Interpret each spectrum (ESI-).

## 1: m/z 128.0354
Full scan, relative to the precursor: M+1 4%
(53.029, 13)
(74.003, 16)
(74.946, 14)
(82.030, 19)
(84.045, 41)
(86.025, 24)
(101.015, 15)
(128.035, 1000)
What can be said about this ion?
Fragment formulas: 86.025 C3H4NO2-, 84.045 C4H6NO-, 82.030 C4H4NO-. The ion is C5H6NO3-. Likely class: Carboxylic acids and derivatives. Estimated probability 1.00. RT = 5.7 min CE 35.

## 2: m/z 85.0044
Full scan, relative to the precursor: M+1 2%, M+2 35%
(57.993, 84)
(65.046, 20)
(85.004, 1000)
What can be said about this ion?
Likely formula C2H2N2O2 ([M-H]-, ion C2HN2O2-). Estimated probability 0.93. RT = 5.9 min CE 35.

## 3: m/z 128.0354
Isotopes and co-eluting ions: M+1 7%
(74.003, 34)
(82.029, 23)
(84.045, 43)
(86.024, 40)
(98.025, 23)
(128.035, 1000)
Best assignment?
Fragment formulas: 98.025 C4H4NO2-, 86.024 C3H4NO2-, 84.045 C4H6NO-, 82.029 C4H4NO-. The ion is C5H6NO3-. Estimated probability 0.99. RT = 5.8 min CE 35.

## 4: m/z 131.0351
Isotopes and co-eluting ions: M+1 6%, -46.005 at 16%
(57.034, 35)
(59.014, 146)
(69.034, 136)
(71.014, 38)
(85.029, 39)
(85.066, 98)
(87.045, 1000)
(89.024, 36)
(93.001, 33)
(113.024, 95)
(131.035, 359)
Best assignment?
[M-H]-, C5H8O4, O=C(O)CCCC(=O)O, Glutaric acid [level 2]. Class: Organic acids and derivatives / Carboxylic acids and derivatives. RT = 5.7 min CE 35.

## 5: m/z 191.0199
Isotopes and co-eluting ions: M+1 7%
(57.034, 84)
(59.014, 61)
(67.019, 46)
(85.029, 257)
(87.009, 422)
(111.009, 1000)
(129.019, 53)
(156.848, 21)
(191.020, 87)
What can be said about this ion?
Citric acid, C6H8O7, [M-H]-, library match (level 2). SMILES O=C(O)CC(O)(CC(=O)O)C(=O)O. Belongs to Carboxylic acids and derivatives. RT = 5.7 min CE 35.

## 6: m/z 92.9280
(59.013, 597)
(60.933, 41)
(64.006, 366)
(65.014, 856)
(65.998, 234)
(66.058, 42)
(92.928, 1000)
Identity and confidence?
Unassigned. RT = 5.8 min CE 35.

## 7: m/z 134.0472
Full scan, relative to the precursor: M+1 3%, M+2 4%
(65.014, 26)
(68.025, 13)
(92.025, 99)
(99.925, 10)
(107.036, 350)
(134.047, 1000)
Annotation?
The ion is C5H4N5-. Estimated probability 1.00. RT = 5.6 min CE 35.

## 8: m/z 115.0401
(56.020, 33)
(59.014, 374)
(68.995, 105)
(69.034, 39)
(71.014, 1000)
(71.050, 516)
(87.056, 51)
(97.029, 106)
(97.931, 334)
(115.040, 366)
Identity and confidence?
Peaks explained: 97.029 C5H5O2-, 71.050 C4H7O-, 71.014 C3H3O2-, 59.014 C2H3O2-. The ion is C5H7O3-. Estimated probability 1.00. RT = 6.1 min CE 35.

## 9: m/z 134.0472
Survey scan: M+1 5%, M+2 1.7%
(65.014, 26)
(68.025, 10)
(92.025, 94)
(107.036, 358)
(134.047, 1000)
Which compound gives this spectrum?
Adenine, Nc1nc[nH]c2ncnc1-2; C5H5N5, [M-H]-. No standard was run. Estimated probability 0.95. RT = 6.0 min CE 35.
Possible structures for C5H5N5 [M-H]- (probability): Adenine, Nc1nc[nH]c2ncnc1-2, p=0.95; other, p=0.05

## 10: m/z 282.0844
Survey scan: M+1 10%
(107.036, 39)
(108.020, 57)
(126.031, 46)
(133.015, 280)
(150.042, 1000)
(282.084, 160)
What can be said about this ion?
Fragment formulas: 150.042 C5H4N5O-, 126.031 C4H4N3O2-, 108.020 C4H2N3O-, 107.036 C4H3N4-. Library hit: Guanosine; C10H13N5O5; [M-H]-; Nc1nc(=O)c2ncn(C3OC(CO)C(O)C3O)c2[nH]1. Compound class: Purine nucleosides. RT = 6.2 min CE 35.

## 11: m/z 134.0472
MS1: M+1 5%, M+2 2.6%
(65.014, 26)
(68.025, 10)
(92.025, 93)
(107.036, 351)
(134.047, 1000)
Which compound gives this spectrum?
Fragment formulas: 107.036 C4H3N4-, 92.025 C4H2N3-, 65.014 C3HN2-. [M-H]-, C5H5N5, n1cnc2[nH]cnc2c1N, Adenine [level 2]. Belongs to Organoheterocyclic compounds > Imidazopyrimidines. RT = 5.8 min CE 35.

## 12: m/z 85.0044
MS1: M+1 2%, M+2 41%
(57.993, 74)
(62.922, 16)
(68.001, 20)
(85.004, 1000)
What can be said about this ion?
Likely formula C2H2N2O2 ([M-H]-, ion C2HN2O2-). Estimated probability 0.92. RT = 5.8 min CE 35.
Possible structures for C2H2N2O2 [M-H]- (probability): 1-cyano-N-hydroxyformamide, N#CC(=O)NO, p=0.14; other, p=0.86

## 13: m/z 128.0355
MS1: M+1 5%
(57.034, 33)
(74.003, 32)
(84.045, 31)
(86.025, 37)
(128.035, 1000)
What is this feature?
Main product ions: 86.025 C3H4NO2-, 84.045 C4H6NO-, 57.034 C3H5O-. The ion is C5H6NO3-. Estimated probability 0.98. RT = 5.9 min CE 35.

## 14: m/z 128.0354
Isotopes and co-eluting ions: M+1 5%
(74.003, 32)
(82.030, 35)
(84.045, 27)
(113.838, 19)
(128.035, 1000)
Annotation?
Fragment formulas: 84.045 C4H6NO-, 82.030 C4H4NO-. The ion is C5H6NO3-. Estimated probability 1.00. RT = 6.1 min CE 35.

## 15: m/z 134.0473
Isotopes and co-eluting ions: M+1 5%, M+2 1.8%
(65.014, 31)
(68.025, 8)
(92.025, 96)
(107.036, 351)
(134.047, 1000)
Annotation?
Adenine, Nc1nc[nH]c2ncnc1-2; C5H5N5, [M-H]-. No standard was run. Estimated probability 0.95. RT = 6.2 min CE 35.
Possible structures for C5H5N5 [M-H]- (probability): Adenine, Nc1nc[nH]c2ncnc1-2, p=0.95; other, p=0.05

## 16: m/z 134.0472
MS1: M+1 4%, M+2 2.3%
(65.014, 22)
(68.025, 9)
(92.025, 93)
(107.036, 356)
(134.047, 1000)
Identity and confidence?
Adenine, Nc1nc[nH]c2ncnc1-2; C5H5N5, [M-H]-. No standard was run. Estimated probability 0.95. RT = 6.0 min CE 35.
Possible structures for C5H5N5 [M-H]- (probability): Adenine, Nc1nc[nH]c2ncnc1-2, p=0.95; other, p=0.05

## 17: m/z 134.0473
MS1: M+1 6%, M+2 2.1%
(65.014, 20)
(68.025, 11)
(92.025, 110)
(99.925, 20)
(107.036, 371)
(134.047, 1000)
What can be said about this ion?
The ion is C5H4N5-. Estimated probability 1.00. RT = 5.7 min CE 35.

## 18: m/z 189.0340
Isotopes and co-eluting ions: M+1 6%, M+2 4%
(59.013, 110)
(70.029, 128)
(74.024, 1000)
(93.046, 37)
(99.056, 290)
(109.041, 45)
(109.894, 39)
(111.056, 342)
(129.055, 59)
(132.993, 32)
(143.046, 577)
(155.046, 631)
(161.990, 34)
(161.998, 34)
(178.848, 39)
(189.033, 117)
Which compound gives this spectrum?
Likely formula C6H10N2O3S ([M-H]-, ion C6H9N2O3S-). Likely class: Carboxylic acids and derivatives. Estimated probability 0.98. RT = 5.8 min CE 35.
Possible structures for C6H10N2O3S [M-H]- (probability): 2-[[(4R)-1,3-thiazolidine-4-carbonyl]amino]acetic acid, O=C(O)CNC(=O)C1CSCN1 (in silico), p=0.23; other, p=0.77

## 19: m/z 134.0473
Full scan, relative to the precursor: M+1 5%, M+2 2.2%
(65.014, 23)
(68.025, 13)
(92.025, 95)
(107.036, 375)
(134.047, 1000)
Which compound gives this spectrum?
[M-H]-, C5H5N5, [nH]1cnc2c(N)ncnc12, Adenine [level 2]. Class: Organoheterocyclic compounds > Imidazopyrimidines. RT = 5.9 min CE 35.

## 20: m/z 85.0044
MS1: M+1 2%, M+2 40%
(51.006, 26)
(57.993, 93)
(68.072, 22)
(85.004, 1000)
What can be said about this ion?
Likely formula C2H2N2O2 ([M-H]-, ion C2HN2O2-). Estimated probability 0.94. RT = 6.1 min CE 35.
Possible structures for C2H2N2O2 [M-H]- (probability): 1-cyano-N-hydroxyformamide, N#CC(=O)NO, p=0.14; other, p=0.86

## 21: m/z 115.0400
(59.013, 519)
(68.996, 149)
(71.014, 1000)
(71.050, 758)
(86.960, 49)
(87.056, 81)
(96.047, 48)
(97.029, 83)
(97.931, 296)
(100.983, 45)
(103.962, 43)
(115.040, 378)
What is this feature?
The ion is C5H7O3-. Estimated probability 1.00. RT = 6.2 min CE 35.

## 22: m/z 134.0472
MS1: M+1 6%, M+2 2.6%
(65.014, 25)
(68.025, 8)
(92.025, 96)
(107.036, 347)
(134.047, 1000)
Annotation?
Main product ions: 107.036 C4H3N4-, 92.025 C4H2N3-, 65.014 C3HN2-. Adenine, Nc1nc[nH]c2ncnc1-2; C5H5N5, [M-H]-. No standard was run. Estimated probability 0.95. RT = 6.1 min CE 35.
Possible structures for C5H5N5 [M-H]- (probability): Adenine, Nc1nc[nH]c2ncnc1-2, p=0.95; other, p=0.05

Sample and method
Organism: Homo sapiens
Instrument: Thermo Orbitrap Fusion Lumos Tribrid
Sample metadata: material: pre-infusion CD19 CAR-T cells; clinical group: leukemia; method: HILIC negative mode; outcome: Short term responders; sample source: CAR-T cells
Project: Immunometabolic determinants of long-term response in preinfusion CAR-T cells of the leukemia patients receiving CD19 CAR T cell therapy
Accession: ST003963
